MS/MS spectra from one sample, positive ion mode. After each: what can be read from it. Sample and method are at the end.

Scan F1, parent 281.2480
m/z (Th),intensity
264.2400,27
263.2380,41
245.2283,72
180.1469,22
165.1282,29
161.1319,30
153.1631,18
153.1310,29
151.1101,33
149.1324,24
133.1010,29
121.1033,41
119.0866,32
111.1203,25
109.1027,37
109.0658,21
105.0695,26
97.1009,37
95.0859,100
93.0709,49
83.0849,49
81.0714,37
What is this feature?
The ion is C18H33O2+. Estimated probability 1.00. Eluted at 6.3 min.
Fragment ions: 263.2380: C18H31O+ (loss of H2O); 245.2283: C18H29+ (loss of 2 H2O); 165.1282: C11H17O+; 153.1631: C11H21+; 149.1324: C11H17+; 133.1010: C10H13+; 119.0866: C9H11+; 109.1027: C8H13+; 109.0658: C7H9O+; 105.0695: C8H9+; 97.1009: C7H13+; 95.0859: C7H11+; 93.0709: C7H9+; 83.0849: C6H11+

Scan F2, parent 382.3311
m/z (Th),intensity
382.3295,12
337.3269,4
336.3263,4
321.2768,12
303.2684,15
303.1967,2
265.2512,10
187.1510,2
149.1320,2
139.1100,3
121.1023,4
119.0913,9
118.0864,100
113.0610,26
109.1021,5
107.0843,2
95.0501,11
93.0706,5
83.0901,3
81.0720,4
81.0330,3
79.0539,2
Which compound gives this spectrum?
Ion C23H44NO3+, likely [M+H]+ of C23H43NO3; structure open. Class: Carboxylic acids and derivatives. Estimated probability 0.83. Eluted at 6.4 min.
Fragment ions: 382.3295: precursor; 303.2684: C21H35O+ (loss of C2H9NO2); 121.1023: C9H13+; 118.0864: C5H12NO2+; 113.0610: C6H9O2+; 109.1021: C8H13+; 95.0501: C6H7O+; 93.0706: C7H9+

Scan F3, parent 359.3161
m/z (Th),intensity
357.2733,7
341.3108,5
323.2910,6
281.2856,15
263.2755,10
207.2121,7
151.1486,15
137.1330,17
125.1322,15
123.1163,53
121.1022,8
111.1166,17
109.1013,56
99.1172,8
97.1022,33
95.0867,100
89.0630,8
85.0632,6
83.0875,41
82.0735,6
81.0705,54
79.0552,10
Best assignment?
Ion C21H43O4+, likely [M+H]+ of C21H42O4; structure open. Class: Fatty Acyls. Estimated probability 0.97. Eluted at 6.4 min.
Fragment ions: 281.2856: C19H37O+ (loss of C2H6O3); 263.2755: C19H35+ (loss of C2H8O4); 151.1486: C11H19+; 137.1330: C10H17+; 125.1322: C9H17+; 123.1163: C9H15+; 121.1022: C9H13+; 111.1166: C8H15+; 109.1013: C8H13+; 99.1172: C7H15+; 97.1022: C7H13+; 95.0867: C7H11+; 81.0705: C6H9+; 79.0552: C6H7+
Possible structures for C21H42O4 [M+H]+ (probability): CCCCCCCCCCCCCCCC(O)CC(O)COC(C)=O (in silico), p=15%; not listed, p=85%

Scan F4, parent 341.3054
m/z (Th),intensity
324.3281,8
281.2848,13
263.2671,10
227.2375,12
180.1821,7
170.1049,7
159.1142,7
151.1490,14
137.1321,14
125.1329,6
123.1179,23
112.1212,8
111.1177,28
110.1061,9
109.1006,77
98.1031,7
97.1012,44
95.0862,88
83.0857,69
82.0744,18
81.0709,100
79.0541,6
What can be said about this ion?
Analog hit: 2,4-dihydroxyheptadecyl acetate | CCCCCCCCCCCCCC(O)CC(O)COC(C)=O | [M+H-H2O]+ | delta +28.0313 | +C2H4. Ion formula C21H41O3+. The formula is firmer than the structure. Eluted at 6.4 min.
Fragment ions: 281.2848: C19H37O+ (loss of C2H4O2); 227.2375: C15H31O+; 151.1490: C11H19+; 137.1321: C10H17+; 125.1329: C9H17+; 123.1179: C9H15+; 111.1177: C8H15+; 109.1006: C8H13+; 97.1012: C7H13+; 95.0862: C7H11+; 83.0857: C6H11+; 81.0709: C6H9+; 79.0541: C6H7+

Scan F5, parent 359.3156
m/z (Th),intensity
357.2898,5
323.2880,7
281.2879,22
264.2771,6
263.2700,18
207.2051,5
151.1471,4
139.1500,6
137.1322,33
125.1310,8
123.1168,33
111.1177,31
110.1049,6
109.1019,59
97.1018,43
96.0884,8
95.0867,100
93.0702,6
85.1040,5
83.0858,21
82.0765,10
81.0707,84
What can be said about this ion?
Ion C21H43O4+, likely [M+H]+ of C21H42O4; structure open. Class: Fatty Acyls. Estimated probability 0.98. Eluted at 6.4 min.
Fragment ions: 137.1322: C10H17+; 123.1168: C9H15+; 111.1177: C8H15+; 109.1019: C8H13+; 97.1018: C7H13+; 95.0867: C7H11+; 93.0702: C7H9+; 83.0858: C6H11+; 81.0707: C6H9+
Possible structures for C21H42O4 [M+H]+ (probability): CCCCCCCCCCCCCCCC(O)CC(O)COC(C)=O (in silico), p=15%; not listed, p=85%

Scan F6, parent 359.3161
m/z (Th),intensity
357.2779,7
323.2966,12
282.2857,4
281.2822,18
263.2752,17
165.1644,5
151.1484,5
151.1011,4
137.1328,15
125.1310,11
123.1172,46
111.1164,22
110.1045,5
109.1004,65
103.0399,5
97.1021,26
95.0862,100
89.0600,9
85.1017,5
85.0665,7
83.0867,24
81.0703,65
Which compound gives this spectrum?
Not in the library, but it fragments like 2,4-dihydroxyheptadecyl acetate (CCCCCCCCCCCCCC(O)CC(O)COC(C)=O) offset by +28.0313 = +C2H4. Formula C21H42O4, [M+H]+. The link is tentative. Eluted at 6.4 min.
Fragment ions: 263.2752: C19H35+ (loss of C2H8O4); 165.1644: C12H21+; 151.1484: C11H19+; 137.1328: C10H17+; 123.1172: C9H15+; 111.1164: C8H15+; 109.1004: C8H13+; 103.0399: C4H7O3+; 97.1021: C7H13+; 95.0862: C7H11+; 83.0867: C6H11+; 81.0703: C6H9+

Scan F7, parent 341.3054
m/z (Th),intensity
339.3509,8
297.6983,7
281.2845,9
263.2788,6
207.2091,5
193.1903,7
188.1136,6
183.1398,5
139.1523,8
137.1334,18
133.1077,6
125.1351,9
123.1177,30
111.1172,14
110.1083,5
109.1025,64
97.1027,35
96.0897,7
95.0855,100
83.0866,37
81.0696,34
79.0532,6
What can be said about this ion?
The ion is C21H41O3+. Estimated probability 0.99. Eluted at 6.4 min.
Fragment ions: 281.2845: C19H37O+ (loss of C2H4O2); 183.1398: C11H19O2+; 137.1334: C10H17+; 123.1177: C9H15+; 111.1172: C8H15+; 109.1025: C8H13+; 95.0855: C7H11+; 83.0866: C6H11+; 81.0696: C6H9+

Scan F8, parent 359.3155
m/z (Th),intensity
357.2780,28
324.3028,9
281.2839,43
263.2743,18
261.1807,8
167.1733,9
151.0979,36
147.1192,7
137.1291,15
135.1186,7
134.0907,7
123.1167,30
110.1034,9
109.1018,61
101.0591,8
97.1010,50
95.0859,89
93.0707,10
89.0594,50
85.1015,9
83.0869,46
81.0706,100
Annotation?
Ion C21H43O4+, likely [M+H]+ of C21H42O4; structure open. Class: Fatty Acyls. Estimated probability 0.94. Eluted at 6.5 min.
Fragment ions: 281.2839: C19H37O+ (loss of C2H6O3); 263.2743: C19H35+ (loss of C2H8O4); 151.0979: C6H15O4+; 123.1167: C9H15+; 109.1018: C8H13+; 101.0591: C5H9O2+; 97.1010: C7H13+; 95.0859: C7H11+; 93.0707: C7H9+; 85.1015: C6H13+; 83.0869: C6H11+; 81.0706: C6H9+
Possible structures for C21H42O4 [M+H]+ (probability): CCCCCCCCCCCCCCCC(O)CC(O)COC(C)=O (in silico), p=15%; not listed, p=85%

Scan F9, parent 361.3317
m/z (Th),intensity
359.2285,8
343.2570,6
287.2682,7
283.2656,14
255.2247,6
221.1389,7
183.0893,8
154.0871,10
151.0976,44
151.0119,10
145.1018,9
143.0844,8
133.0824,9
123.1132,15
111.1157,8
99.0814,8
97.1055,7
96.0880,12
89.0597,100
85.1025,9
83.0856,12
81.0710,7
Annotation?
Ion C21H45O4+, likely [M+H]+ of C21H44O4; structure open. Class: Organooxygen compounds. Estimated probability 0.96. Eluted at 6.5 min.
Fragment ions: 283.2656: C18H35O2+ (loss of C3H10O2); 151.0976: C6H15O4+; 99.0814: C6H11O+; 85.1025: C6H13+; 83.0856: C6H11+; 81.0710: C6H9+
Possible structures for C21H44O4 [M+H]+ (probability): 2-[2-(2-pentadecoxyethoxy)ethoxy]ethanol, CCCCCCCCCCCCCCCOCCOCCOCCO, p=43%; 1-[2-[2-(2-pentoxyethoxy)ethoxy]ethoxy]decane, CCCCCCCCCCOCCOCCOCCOCCCCC, p=4%; 2-[2-[2-(2-methyltetradecan-3-yloxy)ethoxy]ethoxy]ethanol, CCCCCCCCCCCC(OCCOCCOCCO)C(C)C, p=4%; 1-[2-[2-(2-heptoxyethoxy)ethoxy]ethoxy]octane, CCCCCCCCOCCOCCOCCOCCCCCCC, p=3%; not listed, p=46%

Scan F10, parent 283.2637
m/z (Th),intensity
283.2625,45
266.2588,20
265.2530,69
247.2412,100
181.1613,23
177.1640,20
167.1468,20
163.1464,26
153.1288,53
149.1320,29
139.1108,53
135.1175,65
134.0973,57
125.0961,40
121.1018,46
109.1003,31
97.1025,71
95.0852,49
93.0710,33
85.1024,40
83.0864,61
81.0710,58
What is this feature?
The ion is C18H35O2+. Possibly formed in the source. Estimated probability 1.00. Eluted at 6.8 min.
Fragment ions: 283.2625: precursor; 265.2530: C18H33O+ (loss of H2O); 247.2412: C18H31+ (loss of 2 H2O); 153.1288: C10H17O+; 149.1320: C11H17+; 135.1175: C10H15+; 125.0961: C8H13O+; 121.1018: C9H13+; 109.1003: C8H13+; 97.1025: C7H13+; 95.0852: C7H11+; 93.0710: C7H9+; 85.1024: C6H13+; 83.0864: C6H11+; 81.0710: C6H9+

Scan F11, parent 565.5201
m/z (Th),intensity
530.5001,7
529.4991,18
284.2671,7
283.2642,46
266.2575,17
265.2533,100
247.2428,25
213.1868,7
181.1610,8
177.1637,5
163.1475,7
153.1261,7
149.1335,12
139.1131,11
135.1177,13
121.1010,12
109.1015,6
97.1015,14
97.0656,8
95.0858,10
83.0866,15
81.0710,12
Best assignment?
The ion is C36H69O4+. Class: Fatty Acyls. Estimated probability 1.00. Eluted at 6.8 min.
Fragment ions: 529.4991: C36H65O2+ (loss of 2 H2O); 283.2642: C18H35O2+; 265.2533: C18H33O+; 247.2428: C18H31+; 213.1868: C13H25O2+; 177.1637: C13H21+; 163.1475: C12H19+; 149.1335: C11H17+; 139.1131: C9H15O+; 135.1177: C10H15+; 121.1010: C9H13+; 109.1015: C8H13+; 97.1015: C7H13+; 97.0656: C6H9O+; 95.0858: C7H11+; 83.0866: C6H11+; 81.0710: C6H9+

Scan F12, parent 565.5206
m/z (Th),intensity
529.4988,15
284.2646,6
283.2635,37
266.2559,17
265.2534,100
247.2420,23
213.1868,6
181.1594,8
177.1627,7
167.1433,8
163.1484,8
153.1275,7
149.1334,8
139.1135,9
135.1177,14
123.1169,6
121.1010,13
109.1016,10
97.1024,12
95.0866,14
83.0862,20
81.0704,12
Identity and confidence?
The ion is C36H69O4+. Class: Fatty Acyls. Estimated probability 1.00. Eluted at 6.8 min.
Fragment ions: 529.4988: C36H65O2+ (loss of 2 H2O); 283.2635: C18H35O2+; 265.2534: C18H33O+; 247.2420: C18H31+; 213.1868: C13H25O2+; 181.1594: C12H21O+; 167.1433: C11H19O+; 163.1484: C12H19+; 153.1275: C10H17O+; 149.1334: C11H17+; 135.1177: C10H15+; 123.1169: C9H15+; 121.1010: C9H13+; 109.1016: C8H13+; 97.1024: C7H13+; 95.0866: C7H11+; 83.0862: C6H11+; 81.0704: C6H9+

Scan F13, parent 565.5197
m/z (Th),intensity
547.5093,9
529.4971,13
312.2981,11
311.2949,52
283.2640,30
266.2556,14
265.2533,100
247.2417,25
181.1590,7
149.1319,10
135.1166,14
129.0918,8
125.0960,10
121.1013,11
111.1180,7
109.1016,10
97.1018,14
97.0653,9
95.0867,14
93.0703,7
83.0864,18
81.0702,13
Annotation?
The ion is C36H69O4+. Estimated probability 1.00. Eluted at 6.8 min.
Fragment ions: 547.5093: C36H67O3+ (loss of H2O); 529.4971: C36H65O2+ (loss of 2 H2O); 311.2949: C20H39O2+; 283.2640: C18H35O2+; 265.2533: C18H33O+; 247.2417: C18H31+; 181.1590: C12H21O+; 149.1319: C11H17+; 135.1166: C10H15+; 129.0918: C7H13O2+; 125.0960: C8H13O+; 121.1013: C9H13+; 111.1180: C8H15+; 109.1016: C8H13+; 97.1018: C7H13+; 97.0653: C6H9O+; 95.0867: C7H11+; 93.0703: C7H9+; 83.0864: C6H11+; 81.0702: C6H9+

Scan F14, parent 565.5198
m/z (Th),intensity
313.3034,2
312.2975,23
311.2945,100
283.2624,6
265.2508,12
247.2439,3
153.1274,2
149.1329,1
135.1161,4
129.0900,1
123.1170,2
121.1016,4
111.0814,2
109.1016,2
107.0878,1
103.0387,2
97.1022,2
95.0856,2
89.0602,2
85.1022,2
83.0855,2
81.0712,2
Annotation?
The ion is C36H69O4+. Estimated probability 1.00. Eluted at 6.8 min.
Fragment ions: 311.2945: C20H39O2+; 283.2624: C18H35O2+; 135.1161: C10H15+

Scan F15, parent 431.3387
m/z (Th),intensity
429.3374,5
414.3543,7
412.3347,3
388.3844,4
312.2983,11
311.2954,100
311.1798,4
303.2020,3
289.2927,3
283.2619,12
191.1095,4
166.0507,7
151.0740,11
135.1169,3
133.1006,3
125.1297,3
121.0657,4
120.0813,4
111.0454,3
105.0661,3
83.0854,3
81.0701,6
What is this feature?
Unassigned. Eluted at 7.0 min.

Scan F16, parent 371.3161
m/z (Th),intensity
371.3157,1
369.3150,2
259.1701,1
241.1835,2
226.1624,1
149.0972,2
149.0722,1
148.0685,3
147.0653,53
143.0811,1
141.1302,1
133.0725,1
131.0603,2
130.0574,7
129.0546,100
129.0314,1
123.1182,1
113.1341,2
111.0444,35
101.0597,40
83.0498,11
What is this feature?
Formula C22H42O4, ion [M+H]+. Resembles Di(2-ethylhexyl) adipate (CCCCC(CC)COC(=O)CCCCC(=O)OCC(CC)CCCC) but not peak for peak; possibly an isomer. Compound class: Lipids and lipid-like molecules / Fatty Acyls. Eluted at 7.4 min.
Fragment ions: 371.3157: precursor; 147.0653: C6H11O4+; 129.0546: C6H9O3+; 111.0444: C6H7O2+; 101.0597: C5H9O2+; 83.0498: C5H7O+

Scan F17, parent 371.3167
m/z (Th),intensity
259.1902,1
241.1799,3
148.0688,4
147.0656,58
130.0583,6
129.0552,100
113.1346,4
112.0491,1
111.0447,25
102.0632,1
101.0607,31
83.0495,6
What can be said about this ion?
C22H42O4, seen as [M+H]+. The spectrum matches Di(2-ethylhexyl) adipate, CCCCC(CC)COC(=O)CCCCC(=O)OCC(CC)CCCC (MSI level 2). (Fatty Acyls). Eluted at 7.4 min.
Fragment ions: 259.1902: C14H27O4+ (piece *OC(=O)CCCCC(=O)OCC(CC)CCCC); 241.1799: C14H25O3+ (piece *C(=O)CCCCC(=O)OCC(CC)CCCC); 147.0656: C6H11O4+; 129.0552: C6H9O3+; 111.0447: C6H7O2+; 101.0607: C5H9O2+

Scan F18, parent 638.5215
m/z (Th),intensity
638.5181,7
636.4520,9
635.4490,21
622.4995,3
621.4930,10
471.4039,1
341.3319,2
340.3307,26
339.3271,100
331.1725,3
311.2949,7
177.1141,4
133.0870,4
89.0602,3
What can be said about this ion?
Ion C34H72NO9+, likely [M+NH4]+ of C34H68O9; structure open. Estimated probability 0.94. Eluted at 7.5 min.
Fragment ions: 638.5181: precursor; 621.4930: C34H69O9+ (loss of NH3); 339.3271: C22H43O2+; 311.2949: C20H39O2+
Possible structures for C34H68O9 [M+NH4]+ (probability): CCCCCCCCCCCCCCCCCCCC(=O)OCCOCCOCCOCCOCCOCCOCCO (in silico), p=18%; CCCCCCCCC=CCCCCCCCCOCCOCCOCCOCCOCCOCCOCCOCCO, p=7%; not listed, p=75%

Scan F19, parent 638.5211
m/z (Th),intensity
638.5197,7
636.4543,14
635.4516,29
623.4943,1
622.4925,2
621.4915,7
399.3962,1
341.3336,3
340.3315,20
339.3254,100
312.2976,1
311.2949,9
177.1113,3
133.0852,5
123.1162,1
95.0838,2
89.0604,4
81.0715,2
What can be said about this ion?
Ion C34H72NO9+, likely [M+NH4]+ of C34H68O9; structure open. Estimated probability 0.92. Eluted at 7.5 min.
Fragment ions: 638.5197: precursor; 621.4915: C34H69O9+ (loss of NH3); 339.3254: C22H43O2+; 311.2949: C20H39O2+
Possible structures for C34H68O9 [M+NH4]+ (probability): CCCCCCCCCCCCCCCCCCCC(=O)OCCOCCOCCOCCOCCOCCOCCO (in silico), p=18%; CCCCCCCCC=CCCCCCCCCOCCOCCOCCOCCOCCOCCOCCOCCO, p=7%; not listed, p=75%

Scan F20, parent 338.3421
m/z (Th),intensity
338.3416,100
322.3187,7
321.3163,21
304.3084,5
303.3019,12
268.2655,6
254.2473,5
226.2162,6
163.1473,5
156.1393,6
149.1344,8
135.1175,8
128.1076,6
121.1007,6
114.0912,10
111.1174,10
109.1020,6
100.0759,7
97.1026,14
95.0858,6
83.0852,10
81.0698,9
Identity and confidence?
[M+H]+ of FA 22:1 amide, C22H43NO; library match, given at the level the spectrum supports. Double-bond position and branching are not determined. Belongs to fatty acid amide. Eluted at 7.5 min.
Fragment ions: 338.3416: precursor; 321.3163: C22H41O+ (loss of NH3); 268.2655: C17H34NO+ (loss of C5H10); 254.2473: C16H32NO+ (loss of C6H12); 226.2162: C14H28NO+; 156.1393: C9H18NO+; 135.1175: C10H15+; 128.1076: C7H14NO+; 121.1007: C9H13+; 114.0912: C6H12NO+; 111.1174: C8H15+; 109.1020: C8H13+; 100.0759: C5H10NO+; 97.1026: C7H13+; 95.0858: C7H11+; 83.0852: C6H11+; 81.0698: C6H9+

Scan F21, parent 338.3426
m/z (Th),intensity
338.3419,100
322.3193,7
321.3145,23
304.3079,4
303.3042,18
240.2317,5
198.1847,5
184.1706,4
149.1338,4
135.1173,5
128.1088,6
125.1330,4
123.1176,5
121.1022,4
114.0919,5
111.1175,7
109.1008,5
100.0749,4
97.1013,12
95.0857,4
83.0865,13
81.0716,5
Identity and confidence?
[M+H]+ of FA 22:1 amide, C22H43NO; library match, given at the level the spectrum supports. Double-bond position and branching are not determined. Compound class: fatty acid amide. Eluted at 7.6 min.
Fragment ions: 338.3419: precursor; 321.3145: C22H41O+ (loss of NH3); 303.3042: C22H39+ (loss of H2O + NH3); 240.2317: C15H30NO+ (loss of C7H14); 198.1847: C12H24NO+; 184.1706: C11H22NO+; 149.1338: C11H17+; 135.1173: C10H15+; 125.1330: C9H17+; 123.1176: C9H15+; 121.1022: C9H13+; 114.0919: C6H12NO+; 111.1175: C8H15+; 109.1008: C8H13+; 100.0749: C5H10NO+; 97.1013: C7H13+; 95.0857: C7H11+; 83.0865: C6H11+

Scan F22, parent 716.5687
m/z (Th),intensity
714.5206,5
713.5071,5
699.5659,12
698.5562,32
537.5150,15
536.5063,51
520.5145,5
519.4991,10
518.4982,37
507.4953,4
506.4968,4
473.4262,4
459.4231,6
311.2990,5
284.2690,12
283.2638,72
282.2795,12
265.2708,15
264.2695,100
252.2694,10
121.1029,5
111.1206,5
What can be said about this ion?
Ion C40H78NO9+, likely [M+H]+ of C40H77NO9; structure open. Class: Sphingolipids. Estimated probability 0.94. Eluted at 7.7 min.
Fragment ions: 698.5562: C40H76NO8+ (loss of H2O); 536.5063: C34H66NO3+; 518.4982: C34H64NO2+; 506.4968: C33H64NO2+; 283.2638: C18H35O2+; 282.2795: C18H36NO+; 264.2695: C18H34N+; 252.2694: C17H34N+

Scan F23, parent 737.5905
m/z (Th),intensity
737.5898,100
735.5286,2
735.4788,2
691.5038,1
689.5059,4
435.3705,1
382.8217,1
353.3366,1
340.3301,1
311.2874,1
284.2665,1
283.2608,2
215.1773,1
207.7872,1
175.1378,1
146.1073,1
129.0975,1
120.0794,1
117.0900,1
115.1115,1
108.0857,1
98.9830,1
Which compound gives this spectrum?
Unknown. Eluted at 7.8 min.

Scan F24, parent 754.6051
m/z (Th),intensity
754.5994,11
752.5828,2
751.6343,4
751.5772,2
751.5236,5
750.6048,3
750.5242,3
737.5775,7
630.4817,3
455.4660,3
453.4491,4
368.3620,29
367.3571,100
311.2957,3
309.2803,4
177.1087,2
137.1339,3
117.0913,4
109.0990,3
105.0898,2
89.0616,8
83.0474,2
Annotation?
No annotation. Eluted at 8.0 min.

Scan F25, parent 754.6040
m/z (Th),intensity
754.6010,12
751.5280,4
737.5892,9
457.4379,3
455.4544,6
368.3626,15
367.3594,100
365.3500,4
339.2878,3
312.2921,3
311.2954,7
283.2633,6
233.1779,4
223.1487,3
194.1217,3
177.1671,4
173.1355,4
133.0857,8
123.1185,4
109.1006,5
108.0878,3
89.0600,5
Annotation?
No annotation. Eluted at 8.0 min.

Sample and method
Sample origin: Homo sapiens
Acquired on: maXis
Preparation in this study: Fecal extracts analysed by untargeted LC-MS/MS on a Bruker maXis qTOF mass spectrometer.
Run details: material: feces; plant types per week: fewer than 5; method: maXis qTOF LC-MS/MS
Study: Feature-Based Molecular Networking Workshop - American Gut subset with metadata for plant consumption
Accession: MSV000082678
